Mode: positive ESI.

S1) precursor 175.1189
175.119:68[C6H15N4O2+ precursor] 158.092:21[C6H12N3O2+ (NH3 lost)] 157.108:4[C6H13N4O+ (H2O lost)] 130.097:24[C5H12N3O+ (CH3NO lost)] 117.074:2 116.070:63[C5H10NO2+ (piece *CCCC(N)C(=O)O)] 115.086:2[C5H11N2O+ (CH4N2O lost)] 114.103:2[C5H12N3+ (CH3NO2 lost)] 113.071:1[C5H9N2O+ (CH6N2O lost)] 112.087:8[C5H10N3+ (CH5NO2 lost)] 97.076:1 72.081:6[C4H10N+ (C2H5N3O2 lost)] 71.069:2 70.065:100[C4H8N+ (C2H7N3O2 lost)] 60.056:65
Assignment: Arginine, C6H14N4O2, [M+H]+, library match (level 2). SMILES N=C(N)NCCCC(N)C(=O)O. Eluted at 0.2 min.

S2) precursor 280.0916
280.091:33[C8H20NNaO6P+ precursor] 222.022:3 221.018:100[C5H11NaO6P+ (piece *CCOP(=O)([O-])OCC(O)CO)] 191.034:1 184.012:1 176.992:1 134.019:1 105.110:2 104.107:75[C5H14NO+ choline] 86.096:15[C5H12N+ (C3H8NaO6P lost)]
Assignment: [M+Na]+ of C8H20NO6P: Glycero-3-phosphocholine, C[N+](C)(C)CCOP(=O)([O-])OCC(O)CO. Likely class: Glycerophospholipids. Eluted at 0.2 min.
Ranked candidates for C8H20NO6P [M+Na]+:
Glycero-3-phosphocholine, C[N+](C)(C)CCOP(=O)([O-])OCC(O)CO (0.98)
not listed (0.02)

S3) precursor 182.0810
182.081:5[C9H12NO3+ precursor] 166.058:1 165.055:32[C9H9O3+ (NH3 lost)] 163.969:3 147.044:20[C9H7O2+ (H2O + NH3 lost)] 137.079:4 136.076:100[C8H10NO+ (CH2O2 lost)] 124.047:1 123.044:42[C7H7O2+ (C2H5NO lost)] 119.049:26[C8H7O+ (CH5NO2 lost)] 100.007:2 96.044:2 95.049:3[C6H7O+ (C3H5NO2 lost)] 91.054:9[C7H7+ (C2H5NO3 lost)] 87.044:2 56.965:5
Assignment: C9H11NO3, seen as [M+H]+. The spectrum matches Tyrosine, NC(Cc1ccc(O)cc1)C(=O)O (MSI level 2). Eluted at 0.3 min.

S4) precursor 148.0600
148.060:4[C5H10NO4+ precursor] 131.090:2 131.053:1 131.001:2 130.086:14 130.050:26[C5H8NO3+ (H2O lost)] 119.049:2 119.030:1 102.055:28[C4H8NO2+ (CH2O2 lost)] 85.084:4 85.048:3 85.028:2[C4H5O2+ (CH5NO2 lost)] 84.081:48 84.044:100[C4H6NO+ (CH2O2 + H2O lost)] 60.081:1 56.965:3 56.050:3[C3H6N+ (C2H4O4 lost)]
Assignment: Tentative: glutamic acid (C5H9NO4, [M+H]+), C(CC(=O)O)C(N)C(=O)O, or a close isomer. Eluted at 0.3 min.

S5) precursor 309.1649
309.166:25[C12H25N2O7+ precursor] 291.155:26[C12H23N2O6+ (H2O lost)] 273.144:40[C12H21N2O5+ (2 H2O lost)] 255.134:7[C12H19N2O4+ (3 H2O lost)] 249.038:5 226.127:5 226.023:8 225.123:92[C11H17N2O3+ (CH8O4 lost)] 208.013:22 199.990:9 181.979:9 180.102:6[C10H14NO2+ (C2H11NO5 lost)] 147.113:9[C6H15N2O2+ (C6H10O5 lost)] 136.076:6 130.086:57[C6H12NO2+ (C6H13NO5 lost)] 128.071:94[C6H10NO2+ (C6H15NO5 lost)] 111.044:6[C6H7O2+ (C6H18N2O5 lost)] 110.060:17[C6H8NO+ (C6H17NO6 lost)] 96.044:7[C5H6NO+] 84.081:100[C5H10N+] 82.065:9[C5H8N+] 81.034:13[C5H5O+]
Assignment: Level 3: C12H24N2O7 | [M+H]+ | fructosyl-lysine or isomer | NC(CCCCNCC(=O)C(O)C(O)C(O)CO)C(=O)O. Eluted at 0.3 min.

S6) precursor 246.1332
246.133:28[C11H20NO5+ precursor] 228.122:46[C11H18NO4+ (H2O lost)] 218.139:13[C10H20NO4+ (CO lost)] 210.113:7[C11H16NO3+ (2 H2O lost)] 200.128:100[C10H18NO3+ (CH2O2 lost)] 190.071:6[C7H12NO5+ (C4H8 lost)] 184.097:8[C9H14NO3+ (C2H6O2 lost)] 182.117:30[C10H16NO2+ (CH2O2 + H2O lost)] 147.076:7 133.061:8 131.057:23 130.050:14[C5H8NO3+ (C6H12O2 lost)] 118.086:31[C5H12NO2+ (C6H8O3 lost)] 100.076:11[C5H10NO+ (C6H10O4 lost)] 98.096:8[C6H12N+ (C5H8O5 lost)] 88.039:7[C3H6NO2+ (C8H14O3 lost)] 87.031:11 86.096:79[C5H12N+ (C6H8O5 lost)] 84.081:12[C5H10N+ (C6H10O5 lost)] 84.044:30[C4H6NO+ (C7H14O4 lost)] 72.081:59[C4H10N+ (C7H10O5 lost)] 70.065:41[C4H8N+ (C7H12O5 lost)]
Assignment: Composition C11H20NO5+; not identified further. Eluted at 0.4 min.

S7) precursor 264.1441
258.928:23 246.133:50[C11H20NO5+ (H2O lost)] 228.123:58[C11H18NO4+ (2 H2O lost)] 218.139:34[C10H20NO4+ (CH2O2 lost)] 200.128:100[C10H18NO3+ (CH2O2 + H2O lost)] 182.117:10[C10H16NO2+ (CH6O4 lost)] 162.041:10 158.997:12 149.032:91 144.048:16 131.058:11 128.107:18[C7H14NO+ (C4H8O5 lost)] 122.071:43 120.081:50[C8H10N+ (C3H12O6 lost)] 104.053:12 86.096:59[C5H12N+ (C6H10O6 lost)] 85.029:21[C4H5O2+ (C7H17NO4 lost)] 84.081:26[C5H10N+ (C6H12O6 lost)] 84.044:44[C4H6NO+ (C7H16O5 lost)] 72.081:34[C4H10N+ (C7H12O6 lost)] 70.065:31[C4H8N+ (C7H14O6 lost)] 60.045:10[C2H6NO+]
Assignment: Ion C11H22NO6+, likely [M+H]+ of C11H21NO6; structure open. Eluted at 0.4 min.

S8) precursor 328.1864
328.187:42[C15H26N3O5+ precursor] 310.128:15 292.117:9 264.123:7[C14H18NO4+ (CH8N2O lost)] 232.137:4 231.134:100[C10H19N2O4+ (C5H7NO lost)] 185.129:5[C9H17N2O2+ (C6H9NO3 lost)] 166.086:4[C9H12NO2+ (C6H14N2O3 lost)] 164.056:8 156.077:11[C6H10N3O2+ (C9H16O3 lost)] 142.050:7[C6H8NO3+ (C9H18N2O2 lost)] 132.080:5[C9H10N+ (C6H16N2O5 lost)] 120.081:8[C8H10N+] 118.086:4[C5H12NO2+] 114.055:7[C5H8NO2+] 110.071:11[C5H8N3+] 86.097:7[C5H12N+] 86.060:40[C4H8NO+] 84.081:4 84.045:3 72.081:8[C4H10N+] 70.065:74[C4H8N+]
Assignment: Ion C15H26N3O5+, likely [M+H]+ of C15H25N3O5; structure open. Eluted at 0.5 min.
Ranked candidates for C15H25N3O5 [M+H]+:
CC(C)C(NC(=O)C1CC(O)CN1C(=O)C1CCCN1)C(=O)O (in silico) (0.20)
not listed (0.80)

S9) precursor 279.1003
279.100:10[C10H19N2O5S+ precursor] 262.074:7[C10H16NO5S+ (NH3 lost)] 216.069:9[C9H14NO3S+ (CH5NO2 lost)] 170.064:3[C8H12NOS+ (C2H7NO4 lost)] 168.065:9[C8H10NO3+ (C2H9NO2S lost)] 151.062:2 150.058:100[C5H12NO2S+ (C5H7NO3 lost)] 136.075:3 134.035:2 133.032:76[C5H9O2S+ (piece *C(CCSC)C(=O)O)] 131.016:2[C5H7O2S+ (C5H12N2O3 lost)] 130.050:20[C5H8NO3+ (C5H11NO2S lost)] 122.060:3[C7H8NO+ (C3H11NO4S lost)] 120.081:6 104.053:82[C4H10NS+ (C6H9NO5 lost)] 102.055:9[C4H8NO2+ (piece *CCC(N)C(=O)O)] 87.026:3[C4H7S+ (C6H12N2O5 lost)] 86.097:2 84.044:46[C4H6NO+ (C6H13NO4S lost)] 70.065:78 61.011:6[C2H5S+] 56.050:25[C3H6N+]
Assignment: Putatively gamma-Glutamylmethionine (C10H18N2O5S, [M+H]+): CSCCC(N=C(O)CCC(N)C(=O)O)C(=O)O. Eluted at 0.5 min.

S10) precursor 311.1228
311.124:7[C14H19N2O6+ precursor] 294.097:8[C14H16NO6+ (NH3 lost)] 292.118:2 248.092:9[C13H14NO4+ (CH5NO2 lost)] 213.123:8 202.086:13[C12H12NO2+ (C2H7NO4 lost)] 183.085:3 182.081:71[C9H12NO3+ (C5H7NO3 lost)] 166.058:4 165.055:100[C9H9O3+ (piece *C(Cc1ccc(O)cc1)C(=O)O)] 147.044:16[C9H7O2+ (C5H12N2O4 lost)] 137.079:3 136.076:95[C8H10NO+ tyrosine immonium] 130.050:15[C5H8NO3+ (C9H11NO3 lost)] 126.055:2 123.044:25[C7H7O2+ (C7H12N2O4 lost)] 120.081:2 119.049:13[C8H7O+ (C6H12N2O5 lost)] 116.071:2 91.054:3 84.044:35[C4H6NO+] 70.065:8
Assignment: C14H18N2O6, seen as [M+H]+. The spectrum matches Glutamyltyrosine, NC(CCC(O)=NC(Cc1ccc(O)cc1)C(=O)O)C(=O)O (MSI level 2). Eluted at 0.5 min.

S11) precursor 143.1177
143.118:6[C7H15N2O+ precursor] 120.981:2 103.054:17 102.970:5 102.022:3 98.096:1 98.060:2 97.040:1 87.100:2 86.096:100[C5H12N+ (C2H3NO lost)] 84.960:33 75.056:15[C2H7N2O+ (C5H8 lost)] 72.081:1 69.070:15[C5H9+ (C2H6N2O lost)] 56.965:2
Assignment: Composition C7H15N2O+; not identified further. May be an in-source fragment. Eluted at 0.5 min.

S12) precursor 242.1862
242.186:56[C12H24N3O2+ precursor] 226.163:5 225.160:100[C12H21N2O2+ (NH3 lost)] 197.165:22[C11H21N2O+ (CH3NO lost)] 197.128:2 180.138:1 169.097:4[C8H13N2O2+ (C4H11N lost)] 152.143:5[C10H18N+ (C2H6N2O2 lost)] 141.102:23[C7H13N2O+ (C5H11NO lost)] 129.102:5[C6H13N2O+ (C6H11NO lost)] 129.066:1 113.107:5[C6H13N2+ (C6H11NO2 lost)] 113.034:2 112.076:8[C6H10NO+ (C6H14N2O lost)] 96.081:1 86.096:15[C5H12N+ (C7H12N2O2 lost)] 85.040:5[C3H5N2O+ (C9H19NO lost)] 84.081:14[C5H10N+ (C7H14N2O2 lost)] 84.044:2 83.060:2 69.070:1
Assignment: Ion C12H24N3O2+, likely [M+H]+ of C12H23N3O2; structure open. Eluted at 0.5 min.
Ranked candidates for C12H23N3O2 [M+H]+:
3-(4-aminobutyl)-6-(2-methylpropyl)piperazine-2,5-dione, CC(C)CC1NC(=O)C(CCCCN)NC1=O (0.40)
3-(4-aminobutyl)-6-[(2S)-butan-2-yl]piperazine-2,5-dione, CCC(C)C1NC(=O)C(CCCCN)NC1=O (in silico) (0.10)
not listed (0.50)

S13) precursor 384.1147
384.114:12[C14H18N5O8+ precursor] 253.075:4 252.072:100[C9H10N5O4+ (piece *n1cnc2c(NC(CC(=O)O)C(=O)O)ncnc21)] 234.062:10[C9H8N5O3+ (C5H10O5 lost)] 206.067:6[C8H8N5O2+ (C6H10O6 lost)] 192.051:6 188.057:5[C8H6N5O+ (C6H12O7 lost)] 162.077:12[C7H8N5+] 136.062:10[C5H6N5+ protonated adenine]
Assignment: Neutral formula C14H17N5O8 ([M+H]+); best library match S-N6-succinyladenosine, SMILES O=C(O)CC(Nc1ncnc2c1ncn2C1OC(CO)C(O)C1O)C(=O)O. Eluted at 0.6 min.

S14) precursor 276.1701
276.170:56[C15H22N3O2+ precursor] 260.147:8 259.144:100[C15H19N2O2+ (NH3 lost)] 232.153:1 231.149:22[C14H19N2O+ (CH3NO lost)] 214.122:3 203.081:9[C11H11N2O2+ (C4H11N lost)] 186.128:6[C13H16N+ (C2H6N2O2 lost)] 176.090:2 175.086:26[C10H11N2O+ (C5H11NO lost)] 158.060:1 157.076:2 147.091:2 132.102:2 130.065:6[C9H8N+ (C6H14N2O2 lost)] 129.102:12[C6H13N2O+ (C9H9NO lost)] 120.081:23[C8H10N+ (C7H12N2O2 lost)] 112.076:8[C6H10NO+ (C9H12N2O lost)] 91.054:17[C7H7+ (C8H15N3O2 lost)] 86.097:3 84.081:28[C5H10N+ (C10H12N2O2 lost)]
Assignment: Composition C15H22N3O2+; not identified further. Likely class: Carboxylic acids and derivatives. Eluted at 0.6 min.
Ranked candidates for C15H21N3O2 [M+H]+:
3-(4-aminobutyl)-6-benzylpiperazine-2,5-dione, NCCCCC1NC(=O)C(Cc2ccccc2)NC1=O (0.41)
not listed (0.59)

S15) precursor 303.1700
269.113:16 245.129:69[C14H17N2O2+ (C3H6O lost)] 243.169:47 240.134:16 223.108:31[C11H15N2O3+ (C6H8 lost)] 217.134:19[C13H17N2O+ (C4H6O2 lost)] 215.140:18[C10H19N2O3+ (C7H4 lost)] 185.166:9 172.072:22 170.060:17[C11H8NO+ (C6H15NO2 lost)] 157.097:16[C7H13N2O2+ (C10H10O lost)] 144.080:28[C10H10N+ (C7H13NO3 lost)] 143.118:19[C7H15N2O+ (C10H8O2 lost)] 132.102:16[C6H14NO2+ (C11H9NO lost)] 130.065:17[C9H8N+ (C8H15NO3 lost)] 127.050:33[C5H7N2O2+ (C12H16O lost)] 110.071:6 88.039:16[C3H6NO2+] 87.055:23[C3H7N2O+] 86.096:100[C5H12N+] 72.081:17[C4H10N+] 70.065:52[C4H8N+]
Assignment: Ion C17H23N2O3+, likely [M+H]+ of C17H22N2O3; structure open. Likely class: Carboxylic acids and derivatives. Eluted at 0.7 min.

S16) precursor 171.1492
171.149:62[C9H19N2O+ precursor] 149.013:2 148.977:26 143.118:21[C7H15N2O+ (C2H4 lost)] 141.970:3 135.843:2 130.966:13 125.961:4 100.076:13[C5H10NO+ (C4H9N lost)] 98.024:2 89.940:2 89.071:47[C3H9N2O+ (C6H10 lost)] 86.096:100[C5H12N+ (C4H7NO lost)] 85.040:3 84.045:2 83.086:12[C6H11+ (C3H8N2O lost)] 75.056:3 72.081:7[C4H10N+ (C5H9NO lost)] 72.045:32[C3H6NO+ (C6H13N lost)] 69.071:2 56.965:2 55.055:3
Assignment: Ion C9H19N2O+, likely [M+H]+ of C9H18N2O; structure open. Eluted at 0.7 min.
Ranked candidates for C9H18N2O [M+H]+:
3-Cyclohexyl-1,1-dimethylurea, CN(C)C(=O)NC1CCCCC1 (0.17)
not listed (0.83)

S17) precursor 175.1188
175.119:70[C6H15N4O2+ precursor] 158.092:21[C6H12N3O2+ (NH3 lost)] 158.061:2 149.929:2 146.060:3 130.097:25[C5H12N3O+ (CH3NO lost)] 119.841:2 119.086:2 116.071:67[C5H10NO2+ (piece *CCCC(N)C(=O)O)] 112.087:9[C5H10N3+ (CH5NO2 lost)] 100.076:2 91.054:2 79.111:2 72.081:13[C4H10N+ (C2H5N3O2 lost)] 71.069:3 70.065:100[C4H8N+ (C2H7N3O2 lost)] 60.056:63
Assignment: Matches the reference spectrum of Arginine. Formula C6H14N4O2, ion [M+H]+, structure C(=N)(N)NCCCC(N)C(=O)O. Eluted at 0.8 min.

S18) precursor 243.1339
243.134:10[C11H19N2O4+ precursor] 226.163:13 225.159:39 197.165:9 197.128:28[C10H17N2O2+ (CH2O2 lost)] 183.113:19[C9H15N2O2+ (C2H4O2 lost)] 182.129:13 157.061:4[C6H9N2O3+ (C5H10O lost)] 141.102:13[C7H13N2O+ (C4H6O3 lost)] 138.092:4 132.102:43[C6H14NO2+ (C5H5NO2 lost)] 129.102:8[C6H13N2O+ (C5H6O3 lost)] 129.066:4[C5H9N2O2+ (C6H10O2 lost)] 112.087:3 102.055:14[C4H8NO2+ (C7H11NO2 lost)] 87.056:7[C3H7N2O+ (C8H12O3 lost)] 86.096:100[C5H12N+ (C6H7NO4 lost)] 84.081:14[C5H10N+ (C6H9NO4 lost)] 84.044:62[C4H6NO+ (C7H13NO3 lost)] 83.060:35[C4H7N2+ (C7H12O4 lost)] 72.081:19[C4H10N+ (C7H9NO4 lost)] 70.065:8[C4H8N+ (C7H11NO4 lost)]
Assignment: Composition C11H19N2O4+; not identified further. Likely class: Carboxylic acids and derivatives. Eluted at 0.8 min.

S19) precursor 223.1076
177.102:16[C10H13N2O+ (CH2O2 lost)] 166.086:50[C9H12NO2+ (piece *NC(Cc1ccccc1)C(=O)O)] 149.060:2[C9H9O2+ (piece *C(Cc1ccccc1)C(=O)O)] 121.084:3 120.081:100[C8H10N+ phenylalanine immonium] 57.027:1
Assignment: C11H14N2O3, seen as [M+H]+. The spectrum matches Glycyl-L-phenylalanine, NCC(=O)NC(Cc1ccccc1)C(=O)O (MSI level 2). Eluted at 0.8 min.

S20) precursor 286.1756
229.155:18[C11H21N2O3+ (C2H3NO lost)] 173.092:3 171.149:6[C9H19N2O+ (C4H5NO3 lost)] 170.112:3 155.082:47[C7H11N2O2+ (C6H13NO2 lost)] 138.825:3 127.086:100[C6H11N2O+ (C7H13NO3 lost)] 100.076:5[C5H10NO+ (C8H14N2O3 lost)] 86.096:28[C5H12N+] 85.103:3 72.081:4 70.065:87[C4H8N+] 69.974:3 50.940:3
Assignment: Ion C13H24N3O4+, likely [M+H]+ of C13H23N3O4; structure open. Eluted at 0.9 min.
Ranked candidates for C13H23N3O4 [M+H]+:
Gly-Pro-Ile, CCC(C)C(NC(=O)C1CCCN1C(=O)CN)C(=O)O (0.08)
Gly-Pro-Leu, CC(C)CC(NC(=O)C1CCCN1C(=O)CN)C(=O)O (0.08)
not listed (0.84)

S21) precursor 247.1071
202.086:32[C12H12NO2+ (CH3NO lost)] 194.203:7 145.084:11 136.076:100[C8H10NO+ (C5H5NO2 lost)] 134.081:32 124.012:6 120.081:7[C8H10N+ (C5H5NO3 lost)] 116.071:11[C5H10NO2+ (C8H5NO lost)] 89.072:6 86.096:92 84.044:44[C4H6NO+ (C9H9NO2 lost)] 72.081:13[C4H10N+ (C9H5NO3 lost)] 70.065:9[C4H8N+ (C9H7NO3 lost)]
Assignment: Ion formula probably C13H15N2O3+. Eluted at 1.1 min.

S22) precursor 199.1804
199.180:35[C11H23N2O+ precursor] 176.981:6 100.076:36[C5H10NO+ (C6H13N lost)] 86.096:14[C5H12N+ (C6H11NO lost)] 84.081:8[C5H10N+ (C6H13NO lost)] 83.925:7 74.097:100[C4H12N+ (C7H11NO lost)] 72.081:7[C4H10N+ (C7H13NO lost)] 72.045:6[C3H6NO+ (C8H17N lost)]
Assignment: Ion C11H23N2O+, likely [M+H]+ of C11H22N2O; structure open. Likely class: Organic carbonic acids and derivatives. Eluted at 1.2 min.
Ranked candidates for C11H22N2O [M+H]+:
3-cyclohexyl-1,1-diethylurea, CCN(CC)C(=O)NC1CCCCC1 (0.20)
not listed (0.80)

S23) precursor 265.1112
166.087:3 144.047:21[C6H10NOS+ (C6H7N3 lost)] 142.118:2 130.066:3 122.071:100[C6H8N3+ (C6H9NOS lost)] 120.082:3 86.096:4 81.045:2 71.069:12 70.065:31[C4H8N+ (C8H9N3OS lost)]
Assignment: Composition C12H17N4OS+; not identified further. Eluted at 1.2 min.

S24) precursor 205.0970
188.070:100[C11H10NO2+ (NH3 lost)] 159.112:4 159.091:5[C10H11N2+ (CH2O2 lost)] 146.060:85[C9H8NO+ (C2H5NO lost)] 144.080:8[C10H10N+ (CH3NO2 lost)] 144.065:4 138.054:6 132.081:4[C9H10N+ (C2H3NO2 lost)] 131.070:4 126.055:23 120.081:7 118.086:6 118.065:5[C8H8N+ (C3H5NO2 lost)] 95.885:3 93.989:3 84.044:21 72.081:24 70.015:3 60.045:14
Assignment: Formula C11H12N2O2, ion [M+H]+. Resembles Tryptophan (NC(Cc1c[nH]c2ccccc12)C(=O)O) but not peak for peak; possibly an isomer. The isomer O=C(O)CNCc1c[nH]c2ccccc12 fits about as well. Eluted at 1.3 min.

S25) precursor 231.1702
214.145:3 210.920:4 192.910:11 154.887:3 132.102:5[C6H14NO2+ (C5H9NO lost)] 86.096:20[C5H12N+ (C6H11NO3 lost)] 84.960:13 84.044:4[C4H6NO+ (C7H17NO2 lost)] 73.084:4 72.081:100[C4H10N+ (C7H13NO3 lost)] 70.065:7[C4H8N+ (C7H15NO3 lost)] 55.055:4[C4H7+ (C7H16N2O3 lost)]
Assignment: Ion C11H23N2O3+, likely [M+H]+ of C11H22N2O3; structure open. Eluted at 1.3 min.
Ranked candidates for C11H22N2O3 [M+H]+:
Valylleucine, CC(C)CC(NC(=O)C(N)C(C)C)C(=O)O (0.08)
ValylIsoleucine, CCC(C)C(NC(=O)C(N)C(C)C)C(=O)O (0.05)
not listed (0.87)

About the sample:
Organism or sample type: Mus musculus
MS platform: Q Exactive
Method: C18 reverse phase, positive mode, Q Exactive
Extract: methanol-water (1:1)
Time: necropsy
Sleep: sleep deprivation
Latitude and longitude as deposited: 42.06 N, 87.67 W
Material: stool
Treatment: MV
Strain: C57BL/6N
Project: ONR Primary - Stool
Keywords: sleep, GNPS, ONR, Stool, Metabolomics
Accession: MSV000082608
